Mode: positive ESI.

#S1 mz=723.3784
110.071,100(C5H8N3+)  239.114,19(C10H15N4O3+)  129.102,17(C6H13N2O+)  252.109,15(C10H14N5O3+)  157.097,12(C7H13N2O2+)
122.072,10  150.066,9(C7H8N3O+)  207.088,8(C9H11N4O2+)  415.488,8  202.115,7
404.258,7  140.145,7  404.284,7  130.907,7  174.801,6
Which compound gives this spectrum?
C40H48FN8O4+ fits the precursor and fragments; [M+H]+ of C40H47FN8O4. Structure not assigned. RT 1.3 min.

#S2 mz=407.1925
86.060,100(C4H8NO+)  86.096,50(C5H12N+)  120.081,37(C8H10N+)  171.077,35(C7H11N2O3+)  336.155,33(C16H22N3O5+ (C3H5NO lost))
185.092,29(C8H13N2O3+)  70.065,28(C4H8N+)  157.097,26(C7H13N2O2+)  84.081,26(C5H10N+)  147.076,25(C5H11N2O3+)
323.196,23(C17H27N2O4+ (C2N2O2 lost))  143.082,22(C6H11N2O2+)  130.050,21(C5H8NO3+)  72.081,20(C4H10N+)  223.108,20(C11H15N2O3+ (C8H12N2O3 lost))
166.086,18(C9H12NO2+)  260.124,16(C10H18N3O5+ (C9H9NO lost))  84.044,15(C4H6NO+)  407.192,15(precursor)  129.103,14(C6H13N2O+)
136.076,13(C8H10NO+)  233.165,12(C14H21N2O+ (C5H6N2O5 lost))  337.158,10  110.072,10(C5H8N3+)  159.077,9(C6H11N2O3+)
74.060,9(C3H8NO+)  87.063,7  242.113,6(C10H16N3O4+ (C9H11NO2 lost))
What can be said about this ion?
Likely formula C19H26N4O6 ([M+H]+, ion C19H27N4O6+). RT 1.8 min.
Possible structures for C19H26N4O6 [M+H]+ (probability): CC(N)C(=O)N1CC(O)CC1C(=O)NCC(=O)NC(Cc1ccccc1)C(=O)O (in silico): 16%; none of these: 84%

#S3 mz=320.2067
113.060,100(C6H9O2+)  123.081,19(C8H11O+ (C7H19NO5 lost))  99.080,16(C6H11O+)  139.076,14(C8H11O2+ (C7H19NO4 lost))  101.060,13(C5H9O2+)
127.076,13(C7H11O2+ (C8H19NO4 lost))  97.065,12(C6H9O+)  86.096,12  111.080,10(C7H11O+)  99.044,9(C5H7O2+)
109.065,8(C7H9O+)  115.075,7(C6H11O2+)  70.065,7  74.097,7  120.081,6
114.063,6  57.034,5(C3H5O+)  125.060,5(C7H9O2+ (C8H21NO4 lost))  235.133,5(C14H19O3+ (CH11NO3 lost))  107.086,4(C8H11+)
95.086,4(C7H11+)  169.086,4  129.102,4  59.050,4  85.065,4
84.081,3  79.054,3  83.049,3
Best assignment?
Likely formula C15H26O6 ([M+NH4]+, ion C15H30NO6+). RT 2.8 min.
Possible structures for C15H26O6 [M+NH4]+ (probability): CC1(C)OCC(C2OC(C)(C)OC2C2COC(C)(C)O2)O1: 11%; none of these: 89%

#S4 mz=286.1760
116.071,100(C5H10NO2+ (C8H14N2O2 lost))  173.092,64(C7H13N2O3+ (C6H11NO lost))  70.065,50(C4H8N+)  86.096,37  127.087,13(C6H11N2O+ (C7H13NO3 lost))
72.081,12  211.108,10  155.081,9(C7H11N2O2+ (C6H13NO2 lost))  143.118,7(C7H15N2O+ (C6H9NO3 lost))  142.123,6
171.113,6(C8H15N2O2+ (C5H9NO2 lost))  117.074,6  286.176,5(precursor)  169.097,5  174.096,5
84.081,3  183.150,3(C10H19N2O+ (C3H5NO3 lost))  241.155,3
Which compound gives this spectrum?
Level 3: related to the [M+H]+ ion of H-Gly-Gly-Pro-OH, NCC(=O)NCC(=O)N1CCCC1C(=O)O, with +C4H8 (+56.0626 Da). (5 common, 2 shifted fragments) Formula C13H23N3O4, [M+H]+. The formula is firmer than the structure. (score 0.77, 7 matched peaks). RT 1.3 min.

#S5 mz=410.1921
72.081,100(C4H10N+)  201.124,63(C9H17N2O3+)  229.118,36(C10H17N2O4+ (C9H11NO3 lost))  86.097,23(C5H12N+)  136.076,18(C8H10NO+)
102.055,17(C4H8NO2+)  182.081,15(C9H12NO3+)  84.045,13(C4H6NO+)  70.065,11(C4H8N+)  293.113,10
129.103,9(C6H13N2O+)  120.081,8(C8H10N+)  84.081,8(C5H10N+)  165.054,8(C9H9O3+)  166.086,7(C9H12NO2+)
247.107,6  202.128,5  183.113,5(C9H15N2O2+)  55.055,5(C4H7+)  73.084,4
132.102,4  130.050,4(C5H8NO3+)  116.071,3(C5H10NO2+)  183.085,3
Annotation?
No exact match. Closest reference: Glu-Val-Phe, CC(C)C(NC(=O)C(N)CCC(=O)O)C(=O)NC(Cc1ccccc1)C(=O)O ([M+H]+ 394.1973), shifted by +15.9949 (+O). (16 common, 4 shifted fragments) Likely C19H27N3O7, observed as [M+H]+. The link is tentative. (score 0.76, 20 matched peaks). RT 1.4 min.

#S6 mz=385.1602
166.086,100(C9H12NO2+)  120.081,66(C8H10N+)  265.118,42(C13H17N2O4+ (C4H8O4 lost))  223.108,32(C11H15N2O3+ (C6H10O5 lost))  177.102,24(C10H13N2O+)
86.096,23(C5H12N+)  70.065,21(C4H8N+)  274.187,20  301.118,19(C16H17N2O4+ (CH8O4 lost))  72.081,16(C4H10N+)
72.045,11(C3H6NO+)  219.112,10(C12H15N2O2+ (C5H10O6 lost))  201.102,9(C12H13N2O+ (C5H12O7 lost))  84.081,9(C5H10N+)  288.203,8
247.108,8(C13H15N2O3+ (C4H10O5 lost))  129.102,7(C6H13N2O+)  121.084,7  175.119,7  266.122,7
85.028,7(C4H5O2+)  224.111,6  167.090,6  240.096,6  255.112,5
108.044,5(C6H6NO+)  253.166,4  173.108,4(C11H13N2+)
What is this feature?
Likely formula C17H24N2O8 ([M+H]+, ion C17H25N2O8+). Likely class: Carboxylic acids and derivatives. RT 1.4 min.
Possible structures for C17H24N2O8 [M+H]+ (probability): O=C(CNC1OC(CO)C(O)C(O)C1O)NC(Cc1ccccc1)C(=O)O (in silico): 15%; NCC(=O)NC(Cc1ccccc1)C(=O)OC1OC(CO)C(O)C(O)C1O (in silico): 3%; none of these: 82%

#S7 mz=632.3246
301.114,100  101.071,53(C4H9N2O+)  86.097,53(C5H12N+)  190.082,51(C6H12N3O4+)  173.056,38(C6H9N2O4+)
84.044,35(C4H6NO+)  283.104,32(C11H15N4O5+)  70.065,31(C4H8N+)  172.072,30(C6H10N3O3+)  145.061,30(C5H9N2O3+)
72.081,27(C4H10N+)  400.183,27  127.050,26(C5H7N2O2+)  129.102,21(C6H13N2O+)  185.165,21(C10H21N2O+)
186.088,17(C7H12N3O3+)  372.188,17  84.081,15(C5H10N+)  183.113,14(C9H15N2O2+)  401.184,10
302.117,10  200.140,10(C9H18N3O2+)  485.273,9  169.061,8(C7H9N2O3+)  317.021,8
615.247,8  285.057,8(C7H13N2O10+)  273.119,7
What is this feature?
Likely formula C26H45N7O11 ([M+H]+, ion C26H46N7O11+). Likely class: Carboxylic acids and derivatives. RT 1.8 min.

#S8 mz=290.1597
169.086,100(C9H13O3+ (C4H11NO3 lost))  127.076,29(C7H11O2+ (C6H13NO4 lost))  101.060,21(C5H9O2+ (C8H15NO4 lost))  227.128,21(C12H19O4+ (CH5NO2 lost))  109.065,20(C7H9O+ (C6H15NO5 lost))
123.081,16(C8H11O+ (C5H13NO5 lost))  111.044,15(C6H7O2+ (C7H17NO4 lost))  139.112,15(C9H15O+ (C4H9NO5 lost))  167.107,14(C10H15O2+ (C3H9NO4 lost))  273.133,14(C13H21O6+ (NH3 lost))
121.101,11(C9H13+ (C4H11NO6 lost))  170.089,10  185.118,7(C10H17O3+ (C3H7NO3 lost))  86.096,6  157.122,5(C9H17O2+ (C4H7NO4 lost))
255.122,5(C13H19O5+ (H2O + NH3 lost))  97.065,5(C6H9O+ (C7H15NO5 lost))  290.160,5(precursor)  237.112,5(C13H17O4+ (2 H2O + NH3 lost))  131.071,4
120.081,4  70.065,4  59.050,4  181.122,4  123.117,3
209.117,3
Best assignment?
Composition C13H24NO6+; not identified further. RT 2.6 min.

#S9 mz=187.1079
116.071,100(C5H10NO2+ (C3H5NO lost))  70.065,74(C4H8N+ (C4H7NO3 lost))  72.081,33(C4H10N+ (C4H5NO3 lost))  187.108,19(precursor)  84.081,6(C5H10N+ (C3H5NO3 lost))
117.074,5  84.044,4  71.069,3
Which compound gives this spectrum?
Composition C8H15N2O3+; not identified further. Likely class: Carboxylic acids and derivatives. RT 0.3 min.

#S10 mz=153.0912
111.081,100(C7H11O+ (C2H2O lost))  93.070,81(C7H9+ (C2H4O2 lost))  113.964,24  153.091,14(precursor)  95.086,11(C7H11+ (C2H2O2 lost))
107.086,9(C8H11+ (CH2O2 lost))  94.073,9  72.937,9  112.084,8  97.065,8(C6H9O+ (C3H4O lost))
130.017,7  109.101,6(C8H13+ (CO2 lost))  111.055,6  131.975,6  91.054,5(C7H7+ (C2H6O2 lost))
95.049,4(C6H7O+ (C3H6O lost))  125.096,4  137.096,3  67.055,3
Annotation?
Composition C9H13O2+; not identified further. RT 2.4 min.

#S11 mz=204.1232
109.065,100(C7H9O+ (C2H9NO3 lost))  169.086,67(C9H13O3+ (H2O + NH3 lost))  120.081,49  188.071,21  123.081,19(C8H11O+ (CH7NO3 lost))
146.060,16  81.070,12(C6H9+ (C3H9NO4 lost))  177.102,10  141.091,10(C8H13O2+ (CH5NO2 lost))  132.081,10
129.139,9  170.089,8  112.112,8  111.044,8(C6H7O2+ (C3H11NO2 lost))  110.068,8
60.045,7  127.076,5(C7H11O2+ (C2H7NO2 lost))  86.096,4  131.049,4  144.081,3
160.076,3
Annotation?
Composition C9H18NO4+; not identified further. RT 1.5 min.

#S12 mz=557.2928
129.102,100(C6H13N2O+)  84.081,53(C5H10N+)  86.097,46(C5H12N+)  70.065,30(C4H8N+)  240.135,28(C11H18N3O3+)
222.123,26(C11H16N3O2+)  335.208,16  148.060,15(C5H10NO4+)  171.113,11(C8H15N2O2+)  353.218,11
91.890,10  141.102,10(C7H13N2O+)  120.081,9(C8H10N+)  130.050,9(C5H8NO3+)  270.181,9(C13H24N3O3+)
463.242,8(C19H35N4O9+ (C5H6N2 lost))  129.066,8(C5H9N2O2+)  216.824,8  102.055,7(C4H8NO2+)  110.071,7(C5H8N3+)
332.893,7  484.339,7  216.767,7  83.914,7  471.233,7(C22H35N2O9+ (C2H6N4 lost))
274.783,7  50.997,6
What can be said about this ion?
Composition C24H41N6O9+; not identified further. Likely class: Polypeptides. RT 1.5 min.

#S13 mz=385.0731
192.033,100(C6H10NO4S+ (C6H11NO4S lost))  194.049,17(C6H12NO4S+ (C6H9NO4S lost))  70.065,11(C4H8N+)  74.006,8(C2H4NS+)  301.118,7
193.037,7  86.096,6(C5H12N+)  120.012,6(C3H6NO2S+)  146.027,4(C5H8NO2S+)  313.052,4(C9H17N2O6S2+ (C3H4O2 lost))
72.081,4(C4H10N+)  129.102,4  339.068,4  84.081,4  110.071,3
148.043,3  225.171,3
Which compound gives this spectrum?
Likely formula C12H20N2O8S2 ([M+H]+, ion C12H21N2O8S2+). Likely class: Carboxylic acids and derivatives. RT 0.8 min.
Possible structures for C12H20N2O8S2 [M+H]+ (probability): CC(O)C(=O)NC(CSSCC(NC(=O)C(C)O)C(=O)O)C(=O)O (in silico): 15%; none of these: 85%

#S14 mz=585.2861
70.065,100(C4H8N+)  127.087,46(C6H11N2O+)  155.082,37(C7H11N2O2+)  86.096,31(C5H12N+)  86.060,26(C4H8NO+)
84.081,20(C5H10N+)  129.102,16(C6H13N2O+)  183.149,13(C10H19N2O+)  72.081,12(C4H10N+)  116.071,11(C5H10NO2+)
84.044,11(C4H6NO+)  225.087,10(C10H13N2O4+)  143.118,10(C7H15N2O+)  240.170,9(C12H22N3O2+)  286.176,8(C13H24N3O4+)
110.071,7(C5H8N3+)  268.165,6(C13H22N3O3+)  342.145,6  343.197,6  171.076,6(C7H11N2O3+)
102.055,5(C4H8NO2+)  143.082,5(C6H11N2O2+)  115.087,4(C5H11N2O+)  211.145,4  71.069,3
68.050,3  340.185,3  351.166,3
Annotation?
Likely formula C25H40N6O10 ([M+H]+, ion C25H41N6O10+). Likely class: Polypeptides. RT 2.1 min.

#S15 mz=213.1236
70.065,100(C4H8N+ (C6H9NO3 lost))  110.071,31  213.124,30(precursor)  116.071,24(C5H10NO2+ (C5H7NO lost))  86.096,21(C5H12N+ (C5H5NO3 lost))
155.082,21(C7H11N2O2+ (C3H6O lost))  84.081,7(C5H10N+ (C5H7NO3 lost))  156.077,6  60.056,6  127.087,4(C6H11N2O+ (C4H6O2 lost))
112.087,4  175.119,4  71.069,4  197.104,4  129.139,4
What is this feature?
Likely formula C10H16N2O3 ([M+H]+, ion C10H17N2O3+). Likely class: Carboxylic acids and derivatives. RT 0.3 min.
Possible structures for C10H16N2O3 [M+H]+ (probability): Pro-Pro, O=C(O)C1CCCN1C(=O)C1CCCN1: 41%; none of these: 59%

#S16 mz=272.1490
111.044,100(C6H7O2+ (C7H15NO3 lost))  167.107,79(C10H15O2+ (C3H7NO3 lost))  255.123,41(C13H19O5+ (NH3 lost))  209.117,20(C12H17O3+ (CH5NO2 lost))  109.065,19(C7H9O+ (C6H13NO4 lost))
86.096,18  219.101,14(C13H15O3+ (2 H2O + NH3 lost))  139.112,14(C9H15O+ (C4H7NO4 lost))  72.081,13  237.112,12(C13H17O4+ (H2O + NH3 lost))
121.101,11(C9H13+ (C4H9NO5 lost))  113.060,9(C6H9O2+ (C7H13NO3 lost))  123.081,9(C8H11O+ (C5H11NO4 lost))  101.060,9(C5H9O2+ (C8H13NO3 lost))  128.107,9
123.117,9(C9H15+ (C4H7NO5 lost))  191.107,8(C12H15O2+ (CH7NO3 lost))  168.110,8  116.071,8  115.087,7
256.126,7  149.096,7(C10H13O+ (C3H9NO4 lost))  112.047,5  239.128,5  129.102,5
97.065,5(C6H9O+ (C7H13NO4 lost))  90.055,5  127.076,5(C7H11O2+ (C6H11NO3 lost))
Which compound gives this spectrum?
Composition C13H22NO5+; not identified further. RT 2.7 min.

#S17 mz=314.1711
86.096,100(C5H12N+)  132.102,60(C6H14NO2+ (C8H10N2O3 lost))  155.082,25(C7H11N2O2+ (C7H13NO3 lost))  84.044,7(C4H6NO+)  183.077,7(C8H11N2O3+ (C6H13NO2 lost))
87.100,5  72.081,5(C4H10N+)  70.065,4(C4H8N+)  133.105,4  116.071,4(C5H10NO2+ (C9H14N2O3 lost))
84.081,3
Best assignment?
Likely formula C14H23N3O5 ([M+H]+, ion C14H24N3O5+). RT 2.3 min.
Possible structures for C14H23N3O5 [M+H]+ (probability): CCC(C)C(NC(=O)C(C)NC(=O)C1CCC(=O)N1)C(=O)O (in silico): 8%; CC(C)CC(NC(=O)C(C)NC(=O)C1CCC(=O)N1)C(=O)O (in silico): 3%; none of these: 89%

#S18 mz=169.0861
109.065,100(C7H9O+ (C2H4O2 lost))  81.070,41(C6H9+ (C3H4O3 lost))  123.081,28(C8H11O+ (CH2O2 lost))  111.044,14(C6H7O2+ (C3H6O lost))  151.039,9
110.068,8  79.054,7(C6H7+ (C3H6O3 lost))  111.080,6(C7H11O+ (C2H2O2 lost))  100.112,4
Best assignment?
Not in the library, but it fragments like 4-hydroxy-3-methylbenzoic acid (Cc1cc(C(=O)O)ccc1O) offset by +16.0313 = +CH4. (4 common, 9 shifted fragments) That gives C9H12O3 ([M+H]+). The link is tentative. RT 2.4 min.

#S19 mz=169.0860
109.065,100(C7H9O+ (C2H4O2 lost))  81.070,40(C6H9+ (C3H4O3 lost))  123.081,36(C8H11O+ (CH2O2 lost))  111.044,11(C6H7O2+ (C3H6O lost))  110.068,8
70.065,8  86.096,7  126.091,7  79.054,6(C6H7+ (C3H6O3 lost))  169.086,5(precursor)
114.091,5  124.084,3  100.112,3  127.076,3
Annotation?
Likely formula C9H12O3 ([M+H]+, ion C9H13O3+). RT 1.1 min.
Possible structures for C9H12O3 [M+H]+ (probability): 3-methyl-2-(3-oxobutyl)-2H-furan-5-one, CC(=O)CCC1OC(=O)C=C1C: 33%; 3,5-dimethyl-5-(2-oxopropyl)furan-2-one, CC(=O)CC1(C)C=C(C)C(=O)O1: 10%; CC(=O)CCC1=C(C)COC1=O (in silico): 5%; none of these: 52%

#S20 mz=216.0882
81.034,100(C5H5O+ (C5H5N5 lost))  72.081,60  216.088,51(precursor)  148.062,25(C6H6N5+ (C4H4O lost))  70.065,12
86.097,7  188.093,5(C9H10N5+ (CO lost))  129.103,5  82.037,4  116.071,4
55.055,3  84.081,3
Identity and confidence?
Tentative: kinetin (C10H9N5O, [M+H]+), n1c[nH]c(NCc2ccco2)c2ncnc1-2, or a close isomer. Class: Imidazopyrimidines. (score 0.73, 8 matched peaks). RT 1.7 min.

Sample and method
Sample origin: Bacteroides thetatiotaomicron
MS platform: Q Exactive
Preparation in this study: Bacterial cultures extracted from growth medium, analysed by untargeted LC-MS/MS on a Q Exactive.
Time: 72 h
Strain: G000011065 | Bacteroides thetaiotaomicron ATCC 29741
Material: bacterial culture
Treatment: bile acids added
Study: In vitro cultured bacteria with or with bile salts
Keywords: Bile acids, Mono-culture
